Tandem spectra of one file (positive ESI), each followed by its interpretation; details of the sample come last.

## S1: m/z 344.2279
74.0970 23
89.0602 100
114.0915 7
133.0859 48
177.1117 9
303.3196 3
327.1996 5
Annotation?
Composition C14H34NO8+; not identified further. Class: Organooxygen compounds. Confidence 1.00. Elutes at 160 s.
Fragment ions: 89.0602: C4H9O2+ | 133.0859: C6H13O3+

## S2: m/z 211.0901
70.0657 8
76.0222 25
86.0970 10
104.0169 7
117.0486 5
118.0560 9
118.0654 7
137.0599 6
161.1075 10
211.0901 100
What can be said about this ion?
Composition C10H15N2OS+; not identified further. Confidence 0.91. Elutes at 189 s.
Fragment ions: 70.0657: C4H8N+ | 76.0222: C2H6NS+ | 86.0970: C5H12N+ | 104.0169: C3H6NOS+ | 117.0486: C4H9N2S+ (C6H6O lost) | 118.0654: C8H8N+ (C2H7NOS lost) | 161.1075: C10H13N2+ (H2OS lost) | 211.0901: C10H15N2OS+ precursor

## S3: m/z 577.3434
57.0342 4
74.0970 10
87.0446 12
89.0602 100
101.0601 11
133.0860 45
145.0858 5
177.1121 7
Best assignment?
Composition C25H53O14+; not identified further. Confidence 0.95. Elutes at 209 s.
Fragment ions: 57.0342: C3H5O+ | 87.0446: C4H7O2+ | 89.0602: C4H9O2+ | 101.0601: C5H9O2+ | 133.0860: C6H13O3+ | 145.0858: C7H13O3+ | 177.1121: C8H17O4+

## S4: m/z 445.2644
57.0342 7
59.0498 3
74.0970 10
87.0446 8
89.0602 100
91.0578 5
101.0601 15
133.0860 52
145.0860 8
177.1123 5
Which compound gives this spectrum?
C19H41O11+; most likely C19H40O11 as [M+H]+. No structure assigned. Confidence 0.97. Elutes at 173 s.
Fragment ions: 57.0342: C3H5O+ | 87.0446: C4H7O2+ | 89.0602: C4H9O2+ | 101.0601: C5H9O2+ | 133.0860: C6H13O3+ | 145.0860: C7H13O3+ | 177.1123: C8H17O4+

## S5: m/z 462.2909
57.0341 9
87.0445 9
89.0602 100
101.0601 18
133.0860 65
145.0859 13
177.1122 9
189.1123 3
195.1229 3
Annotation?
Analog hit: undecaethylene glycol | OCCOCCOCCOCCOCCOCCOCCOCCOCCOCCOCCO | [M+NH4]+ | delta -58.0419 | -C3H6O. That gives C19H40O11 ([M+NH4]+). The formula is firmer than the structure. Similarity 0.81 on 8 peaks. Elutes at 173 s.
Fragment ions: 87.0445: C4H7O2+ | 89.0602: C4H9O2+ | 133.0860: C6H13O3+ | 177.1122: C8H17O4+

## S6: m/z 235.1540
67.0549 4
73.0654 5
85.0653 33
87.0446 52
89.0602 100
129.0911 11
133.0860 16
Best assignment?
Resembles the [M+H]+ spectrum of 2-[2-(2-Propoxyethoxy)ethoxy]ethanol (CCCOCCOCCOCCO, m/z 193.1434); the precursor differs by +C2H2O. Likely C11H22O5, observed as [M+H]+. The scaffold is a hypothesis. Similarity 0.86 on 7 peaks. Elutes at 199 s.
Fragment ions: 73.0654: C4H9O+ | 85.0653: C5H9O+ | 87.0446: C4H7O2+ | 89.0602: C4H9O2+ | 129.0911: C7H13O2+ | 133.0860: C6H13O3+

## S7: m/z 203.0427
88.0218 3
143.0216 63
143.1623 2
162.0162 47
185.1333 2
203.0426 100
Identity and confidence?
Composition C8H8N2NaO3+; not identified further. This ion alone may not settle the call. Confidence 0.97. Elutes at 153 s.
Fragment ions: 143.0216: C6H4N2NaO+ (C2H4O2 lost) | 162.0162: C6H5NNaO3+ (C2H3N lost) | 203.0426: C8H8N2NaO3+ precursor

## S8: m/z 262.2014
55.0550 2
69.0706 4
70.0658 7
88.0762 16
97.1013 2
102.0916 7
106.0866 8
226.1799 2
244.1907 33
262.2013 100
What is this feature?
C13H28NO4+; most likely C13H27NO4 as [M+H]+. No structure assigned. Confidence 0.79. Elutes at 138 s.
Possible structures for C13H27NO4 [M+H]+ (probability): 16% O=C(O)CCCCCCCCN(CCO)CCO (in silico) | 84% something else
Fragment ions: 55.0550: C4H7+ | 69.0706: C5H9+ | 70.0658: C4H8N+ | 88.0762: C4H10NO+ | 97.1013: C7H13+ | 102.0916: C5H12NO+ | 106.0866: C4H12NO2+ | 244.1907: C13H26NO3+ (H2O lost) | 262.2013: C13H28NO4+ precursor

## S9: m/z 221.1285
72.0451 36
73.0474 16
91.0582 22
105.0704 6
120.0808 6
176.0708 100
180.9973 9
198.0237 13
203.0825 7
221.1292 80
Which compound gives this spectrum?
C12H17N2O2+; most likely C12H16N2O2 as [M+H]+. No structure assigned. Confidence 0.95. Elutes at 181 s.
Possible structures for C12H16N2O2 [M+H]+ (probability): 12% 1-N,4-N-diethylbenzene-1,4-dicarboxamide, CCNC(=O)c1ccc(C(=O)NCC)cc1 | 5% 1-N,1-N,4-N,4-N-tetramethylbenzene-1,4-dicarboxamide, CN(C)C(=O)c1ccc(C(=O)N(C)C)cc1 | 83% something else
Fragment ions: 72.0451: C3H6NO+ | 105.0704: C8H9+ | 120.0808: C8H10N+ | 176.0708: C10H10NO2+ (C2H7N lost) | 221.1292: C12H17N2O2+ precursor

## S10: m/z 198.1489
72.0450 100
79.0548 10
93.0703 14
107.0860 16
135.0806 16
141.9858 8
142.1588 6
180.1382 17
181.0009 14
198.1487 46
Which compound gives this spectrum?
Composition C11H20NO2+; not identified further. Confidence 1.00. Elutes at 197 s.
Fragment ions: 72.0450: C3H6NO+ | 79.0548: C6H7+ | 93.0703: C7H9+ | 107.0860: C8H11+ (C3H9NO2 lost) | 135.0806: C9H11O+ (C2H9NO lost) | 142.1588: C9H20N+ (C2O2 lost) | 180.1382: C11H18NO+ (H2O lost) | 198.1487: C11H20NO2+ precursor

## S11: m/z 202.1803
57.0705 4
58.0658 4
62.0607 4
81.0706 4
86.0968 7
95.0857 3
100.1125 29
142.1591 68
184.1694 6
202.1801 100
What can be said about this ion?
C11H24NO2+; most likely C11H23NO2 as [M+H]+. No structure assigned. Class: Carboxylic acids and derivatives. Confidence 0.95. Elutes at 145 s.
Fragment ions: 57.0705: C4H9+ | 58.0658: C3H8N+ | 62.0607: C2H8NO+ | 81.0706: C6H9+ | 86.0968: C5H12N+ | 95.0857: C7H11+ | 100.1125: C6H14N+ | 142.1591: C9H20N+ (C2H4O2 lost) | 184.1694: C11H22NO+ (H2O lost) | 202.1801: C11H24NO2+ precursor

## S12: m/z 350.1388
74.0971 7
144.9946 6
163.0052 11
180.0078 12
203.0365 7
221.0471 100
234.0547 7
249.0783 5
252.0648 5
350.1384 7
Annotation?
No confident match or formula. Elutes at 142 s.

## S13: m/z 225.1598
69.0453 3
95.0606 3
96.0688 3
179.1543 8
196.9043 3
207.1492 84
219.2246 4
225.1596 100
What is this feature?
C12H21N2O2+; most likely C12H20N2O2 as [M+H]+. No structure assigned. Confidence 0.93. Elutes at 164 s.
Possible structures for C12H20N2O2 [M+H]+ (probability): 15% 8-(1-methylimidazol-2-yl)octanoic acid, Cn1ccnc1CCCCCCCC(=O)O | 85% something else
Fragment ions: 179.1543: C11H19N2+ (CH2O2 lost) | 207.1492: C12H19N2O+ (H2O lost) | 225.1596: C12H21N2O2+ precursor

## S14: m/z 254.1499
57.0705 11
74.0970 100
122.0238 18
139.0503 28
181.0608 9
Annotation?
Formula C12H19N3O3 ([M+H]+), rings plus double bonds: 5. No structure assigned. Elutes at 152 s.
Fragment ions: 57.0705: C4H9+ | 74.0970: C4H12N+ | 122.0238: C6H4NO2+ | 139.0503: C6H7N2O2+ | 181.0608: C8H9N2O3+ (C4H11N lost)

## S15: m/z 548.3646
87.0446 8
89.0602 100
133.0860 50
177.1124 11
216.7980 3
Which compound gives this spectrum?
C24H54NO12+; most likely C24H50O12 as [M+NH4]+. No structure assigned. Class: Organooxygen compounds. Confidence 0.94. Elutes at 211 s.
Possible structures for C24H50O12 [M+NH4]+ (probability): 13% CCOCCOCCOCCOCCOCCOCCOCCOCCOCCOCCOCCO (in silico) | 87% something else
Fragment ions: 87.0446: C4H7O2+ | 89.0602: C4H9O2+ | 133.0860: C6H13O3+ | 177.1124: C8H17O4+

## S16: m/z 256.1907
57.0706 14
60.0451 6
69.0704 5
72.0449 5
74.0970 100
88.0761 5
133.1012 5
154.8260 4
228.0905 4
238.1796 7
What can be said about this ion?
Composition C14H26NO3+; not identified further. Confidence 0.99. Elutes at 212 s.
Fragment ions: 57.0706: C4H9+ | 60.0451: C2H6NO+ | 69.0704: C5H9+ | 72.0449: C3H6NO+ | 74.0970: C4H12N+ | 88.0761: C4H10NO+ | 133.1012: C10H13+

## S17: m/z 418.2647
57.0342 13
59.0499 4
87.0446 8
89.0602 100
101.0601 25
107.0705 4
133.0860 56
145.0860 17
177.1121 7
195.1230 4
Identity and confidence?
C17H40NO10+; most likely C17H36O10 as [M+NH4]+. No structure assigned. Confidence 0.99. Elutes at 156 s.
Possible structures for C17H36O10 [M+NH4]+ (probability): 8% OCCOCCOCCOCCOCCOCC(O)COCCOCCO (in silico) | 7% OCCOCCOCCOCCOCC(O)COCCOCCOCCO (in silico) | 85% something else
Fragment ions: 57.0342: C3H5O+ | 87.0446: C4H7O2+ | 89.0602: C4H9O2+ | 101.0601: C5H9O2+ | 107.0705: C4H11O3+ | 133.0860: C6H13O3+ | 145.0860: C7H13O3+ | 177.1121: C8H17O4+ | 195.1230: C8H19O5+

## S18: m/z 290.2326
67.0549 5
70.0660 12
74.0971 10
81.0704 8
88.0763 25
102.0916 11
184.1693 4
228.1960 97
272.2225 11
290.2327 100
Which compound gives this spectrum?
Composition C15H32NO4+; not identified further. Confidence 0.98. Elutes at 157 s.
Fragment ions: 67.0549: C5H7+ | 70.0660: C4H8N+ | 74.0971: C4H12N+ | 81.0704: C6H9+ | 88.0763: C4H10NO+ | 102.0916: C5H12NO+ | 228.1960: C13H26NO2+ (C2H6O2 lost) | 272.2225: C15H30NO3+ (H2O lost) | 290.2327: C15H32NO4+ precursor

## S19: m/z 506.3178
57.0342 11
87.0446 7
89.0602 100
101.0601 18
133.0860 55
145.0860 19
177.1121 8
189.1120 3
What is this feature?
Level 3: related to the [M+NH4]+ ion of undecaethylene glycol, OCCOCCOCCOCCOCCOCCOCCOCCOCCOCCOCCO, with -CH2 (-14.0157 Da). Likely C21H44O12, observed as [M+NH4]+. The link is tentative. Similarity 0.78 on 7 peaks. Elutes at 183 s.
Fragment ions: 87.0446: C4H7O2+ | 89.0602: C4H9O2+ | 133.0860: C6H13O3+ | 177.1121: C8H17O4+

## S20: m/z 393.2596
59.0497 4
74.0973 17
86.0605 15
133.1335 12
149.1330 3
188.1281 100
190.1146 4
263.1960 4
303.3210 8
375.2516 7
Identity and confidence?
C18H37N2O7+; most likely C18H36N2O7 as [M+H]+. No structure assigned. Confidence 0.96. Elutes at 209 s.
Possible structures for C18H36N2O7 [M+H]+ (probability): 14% CC(C)(CO)C(O)C(=O)NCCCOCCCNC(=O)C(O)C(C)(C)CO (in silico) | 4% CC(C)(COCC(C)(C)C(O)C(=O)NCCCO)C(O)C(=O)NCCCO | 82% something else
Fragment ions: 74.0973: C4H12N+ | 86.0605: C4H8NO+ | 133.1335: C6H17N2O+ | 188.1281: C9H18NO3+

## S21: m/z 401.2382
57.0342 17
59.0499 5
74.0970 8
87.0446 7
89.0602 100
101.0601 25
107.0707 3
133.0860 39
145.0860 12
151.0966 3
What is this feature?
C17H37O10+; most likely C17H36O10 as [M+H]+. No structure assigned. Confidence 1.00. Elutes at 155 s.
Possible structures for C17H36O10 [M+H]+ (probability): 8% OCCOCCOCCOCCOCC(O)COCCOCCOCCO (in silico) | 3% OCCOCCOCCOCCOCC(CO)OCCOCCOCCO (in silico) | 89% something else
Fragment ions: 57.0342: C3H5O+ | 59.0499: C3H7O+ | 87.0446: C4H7O2+ | 89.0602: C4H9O2+ | 101.0601: C5H9O2+ | 133.0860: C6H13O3+ | 145.0860: C7H13O3+

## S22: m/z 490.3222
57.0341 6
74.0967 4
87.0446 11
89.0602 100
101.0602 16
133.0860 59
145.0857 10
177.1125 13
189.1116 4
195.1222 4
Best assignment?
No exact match. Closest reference: undecaethylene glycol, OCCOCCOCCOCCOCCOCCOCCOCCOCCOCCOCCO ([M+NH4]+ 520.3328), shifted by -30.0106 (-CH2O). That gives C21H44O11 ([M+NH4]+). The scaffold is a hypothesis. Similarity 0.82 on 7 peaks. Elutes at 174 s.
Fragment ions: 57.0341: C3H5O+ | 87.0446: C4H7O2+ | 89.0602: C4H9O2+ | 101.0602: C5H9O2+ | 133.0860: C6H13O3+ | 145.0857: C7H13O3+ | 177.1125: C8H17O4+

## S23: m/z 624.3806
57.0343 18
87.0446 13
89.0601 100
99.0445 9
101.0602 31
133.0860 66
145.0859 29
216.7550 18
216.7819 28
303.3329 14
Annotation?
C26H58NO15+; most likely C26H54O15 as [M+NH4]+. No structure assigned. Confidence 0.91. Elutes at 197 s.
Fragment ions: 57.0343: C3H5O+ | 87.0446: C4H7O2+ | 89.0601: C4H9O2+ | 99.0445: C5H7O2+ | 101.0602: C5H9O2+ | 133.0860: C6H13O3+ | 145.0859: C7H13O3+

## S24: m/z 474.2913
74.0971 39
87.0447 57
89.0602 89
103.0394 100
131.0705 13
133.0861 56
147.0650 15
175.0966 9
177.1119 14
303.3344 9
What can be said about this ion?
Composition C20H44NO11+; not identified further. Confidence 0.99. Elutes at 192 s.
Fragment ions: 87.0447: C4H7O2+ | 89.0602: C4H9O2+ | 103.0394: C4H7O3+ | 131.0705: C6H11O3+ | 133.0861: C6H13O3+ | 147.0650: C6H11O4+ | 175.0966: C8H15O4+ | 177.1119: C8H17O4+

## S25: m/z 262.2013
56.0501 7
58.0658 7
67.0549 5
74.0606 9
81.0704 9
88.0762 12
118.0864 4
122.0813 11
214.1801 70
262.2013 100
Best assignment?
Composition C13H28NO4+; not identified further. Confidence 0.93. Elutes at 164 s.
Fragment ions: 56.0501: C3H6N+ | 58.0658: C3H8N+ | 67.0549: C5H7+ | 74.0606: C3H8NO+ | 81.0704: C6H9+ | 88.0762: C4H10NO+ | 118.0864: C5H12NO2+ | 122.0813: C4H12NO3+ | 214.1801: C12H24NO2+ (CH4O2 lost) | 262.2013: C13H28NO4+ precursor

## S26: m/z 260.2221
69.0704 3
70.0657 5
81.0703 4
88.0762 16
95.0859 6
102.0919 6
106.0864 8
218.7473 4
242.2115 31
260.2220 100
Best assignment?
Composition C14H30NO3+; not identified further. Confidence 1.00. Elutes at 188 s.
Fragment ions: 69.0704: C5H9+ | 81.0703: C6H9+ | 95.0859: C7H11+ | 242.2115: C14H28NO2+ (H2O lost) | 260.2220: C14H30NO3+ precursor

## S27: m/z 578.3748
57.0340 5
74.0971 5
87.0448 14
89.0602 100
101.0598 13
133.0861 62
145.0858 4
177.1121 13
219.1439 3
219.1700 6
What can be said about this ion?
C25H56NO13+; most likely C25H52O13 as [M+NH4]+. No structure assigned. Confidence 0.94. Elutes at 201 s.
Possible structures for C25H52O13 [M+NH4]+ (probability): 19% COCCOCCOCCOCCOCCOCCOCCOCCOCCOCCOCCOCCO | 11% CC(O)COCCOCCOCCOCCOCCOCCOCCOCCOCCOCCOCCO | 70% something else
Fragment ions: 57.0340: C3H5O+ | 87.0448: C4H7O2+ | 89.0602: C4H9O2+ | 101.0598: C5H9O2+ | 133.0861: C6H13O3+ | 145.0858: C7H13O3+ | 177.1121: C8H17O4+

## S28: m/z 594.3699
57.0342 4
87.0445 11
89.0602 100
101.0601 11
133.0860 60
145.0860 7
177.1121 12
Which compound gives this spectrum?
C25H56NO14+; most likely C25H52O14 as [M+NH4]+. No structure assigned. Confidence 0.97. Elutes at 209 s.
Possible structures for C25H52O14 [M+NH4]+ (probability): 7% OCCOCCOCCOCCOCCOCCOCC(O)COCCOCCOCCOCCOCCO (in silico) | 5% OCCOCCOCCOCCOCCOCCOCCOCCOCCOCCOCCOCC(O)CO (in silico) | 4% COC(O)COCCOCCOCCOCCOCCOCCOCCOCCOCCOCCOCCO | 3% OCCOCCOCCOCCOCCOCCOCCOCC(O)COCCOCCOCCOCCO (in silico) | 81% something else
Fragment ions: 87.0445: C4H7O2+ | 89.0602: C4H9O2+ | 101.0601: C5H9O2+ | 133.0860: C6H13O3+ | 145.0860: C7H13O3+ | 177.1121: C8H17O4+

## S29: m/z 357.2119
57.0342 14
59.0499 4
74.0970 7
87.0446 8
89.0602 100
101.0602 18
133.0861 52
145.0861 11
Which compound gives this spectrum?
C15H33O9+; most likely C15H32O9 as [M+H]+. No structure assigned. Class: Glycerolipids. Confidence 0.99. Elutes at 141 s.
Possible structures for C15H32O9 [M+H]+ (probability): 16% 1,3-bis[2-[2-(2-hydroxyethoxy)ethoxy]ethoxy]propan-2-ol, OCCOCCOCCOCC(O)COCCOCCOCCO | 84% something else
Fragment ions: 57.0342: C3H5O+ | 87.0446: C4H7O2+ | 89.0602: C4H9O2+ | 101.0602: C5H9O2+ | 133.0861: C6H13O3+ | 145.0861: C7H13O3+

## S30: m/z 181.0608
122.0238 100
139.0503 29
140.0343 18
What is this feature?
Composition C8H9N2O3+; not identified further. Confidence 0.99. Elutes at 152 s.
Fragment ions: 122.0238: C6H4NO2+ (C2H5NO lost) | 139.0503: C6H7N2O2+ (C2H2O lost) | 140.0343: C6H6NO3+ (C2H3N lost)

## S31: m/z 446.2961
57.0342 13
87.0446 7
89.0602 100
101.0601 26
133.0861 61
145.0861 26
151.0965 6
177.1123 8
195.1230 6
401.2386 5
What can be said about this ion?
C19H44NO10+; most likely C19H40O10 as [M+NH4]+. No structure assigned. Confidence 0.96. Elutes at 155 s.
Fragment ions: 57.0342: C3H5O+ | 87.0446: C4H7O2+ | 89.0602: C4H9O2+ | 101.0601: C5H9O2+ | 133.0861: C6H13O3+ | 145.0861: C7H13O3+ | 151.0965: C6H15O4+ | 177.1123: C8H17O4+ | 195.1230: C8H19O5+ | 401.2386: C17H37O10+ (C2H7N lost)

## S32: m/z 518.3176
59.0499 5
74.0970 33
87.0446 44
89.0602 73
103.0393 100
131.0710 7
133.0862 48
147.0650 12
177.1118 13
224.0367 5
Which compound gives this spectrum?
Composition C22H48NO12+; not identified further. Confidence 0.94. Elutes at 206 s.
Fragment ions: 59.0499: C3H7O+ | 87.0446: C4H7O2+ | 89.0602: C4H9O2+ | 103.0393: C4H7O3+ | 131.0710: C6H11O3+ | 133.0862: C6H13O3+ | 147.0650: C6H11O4+ | 177.1118: C8H17O4+

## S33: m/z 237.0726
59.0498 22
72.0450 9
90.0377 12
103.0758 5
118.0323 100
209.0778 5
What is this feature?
C8H17N2O2S2+; most likely C8H16N2O2S2 as [M+H]+. No structure assigned. Confidence 0.96. Elutes at 181 s.
Possible structures for C8H16N2O2S2 [M+H]+ (probability): 13% CN(C=O)CCSSCCN(C)C=O (in silico) | 87% something else
Fragment ions: 59.0498: C3H7O+ | 72.0450: C3H6NO+ | 90.0377: C3H8NS+ | 103.0758: C5H11O2+ | 118.0323: C4H8NOS+ | 209.0778: C7H17N2OS2+ (CO lost)

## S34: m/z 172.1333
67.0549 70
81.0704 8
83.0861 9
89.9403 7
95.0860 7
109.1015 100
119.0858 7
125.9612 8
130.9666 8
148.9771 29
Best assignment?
C9H18NO2+; most likely C9H14O2 as [M+NH4]+. No structure assigned. Confidence 0.81. Elutes at 206 s.
Fragment ions: 67.0549: C5H7+ | 81.0704: C6H9+ (C3H9NO2 lost) | 83.0861: C6H11+ (C3H7NO2 lost) | 95.0860: C7H11+ (C2H7NO2 lost) | 109.1015: C8H13+ (CH5NO2 lost) | 119.0858: C9H11+ (2 H2O + NH3 lost)

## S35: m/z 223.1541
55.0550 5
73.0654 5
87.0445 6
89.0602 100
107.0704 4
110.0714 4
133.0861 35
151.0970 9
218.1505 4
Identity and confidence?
C10H23O5+; most likely C10H22O5 as [M+H]+. No structure assigned. Confidence 0.97. Elutes at 155 s.
Fragment ions: 55.0550: C4H7+ | 73.0654: C4H9O+ | 87.0445: C4H7O2+ | 89.0602: C4H9O2+ | 133.0861: C6H13O3+ (C4H10O2 lost) | 151.0970: C6H15O4+ (C4H8O lost)

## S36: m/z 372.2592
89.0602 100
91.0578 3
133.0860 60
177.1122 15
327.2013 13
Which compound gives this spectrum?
C16H38NO8+; most likely C16H34O8 as [M+NH4]+. No structure assigned. Confidence 0.94. Elutes at 149 s.
Possible structures for C16H34O8 [M+NH4]+ (probability): 20% CCOCCOCCOCCOCCOCCOCCOCCO | 80% something else
Fragment ions: 89.0602: C4H9O2+ | 133.0860: C6H13O3+ | 177.1122: C8H17O4+

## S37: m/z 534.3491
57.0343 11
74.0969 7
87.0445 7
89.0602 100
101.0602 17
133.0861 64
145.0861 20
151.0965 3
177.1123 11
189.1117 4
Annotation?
C23H52NO12+; most likely C23H48O12 as [M+NH4]+. No structure assigned. Confidence 0.94. Elutes at 183 s.
Possible structures for C23H48O12 [M+NH4]+ (probability): 17% COCCOCCOCCOCCOCCOCCOCCOCCOCCOCCOCCO | 8% CC(O)COCCOCCOCCOCCOCCOCCOCCOCCOCCOCCO | 75% something else
Fragment ions: 57.0343: C3H5O+ | 87.0445: C4H7O2+ | 89.0602: C4H9O2+ | 101.0602: C5H9O2+ | 133.0861: C6H13O3+ | 145.0861: C7H13O3+ | 177.1123: C8H17O4+

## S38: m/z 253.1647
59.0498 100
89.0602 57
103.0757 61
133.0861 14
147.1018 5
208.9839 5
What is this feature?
2,5,8,11,14-Pentaoxahexadecan-16-ol, C11H24O6, [M+H]+, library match (level 2). SMILES COCCOCCOCCOCCOCCO. Elutes at 147 s.
Fragment ions: 59.0498: C3H7O+ | 89.0602: C4H9O2+ | 103.0757: C5H11O2+ from *CCOCCOC | 133.0861: C6H13O3+ | 147.1018: C7H15O3+ from *CCOCCOCCOC

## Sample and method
Acquired on: Q Exactive HF
Preparation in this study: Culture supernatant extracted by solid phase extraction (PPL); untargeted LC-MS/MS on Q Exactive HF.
Study design: Exo-metabolomics of culture supernatant from iron oxidizing bacteria, compared with medium blanks. Supernatants were solid phase extracted and analysed by untargeted LC-MS/MS.
This injection: extract: solid phase extraction (PPL); run type: medium control
Dataset: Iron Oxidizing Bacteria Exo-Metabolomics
Tags: Non-targeted Metabolomics, Iron Oxidizing Bacteria, Exo-Metabolome
Accession: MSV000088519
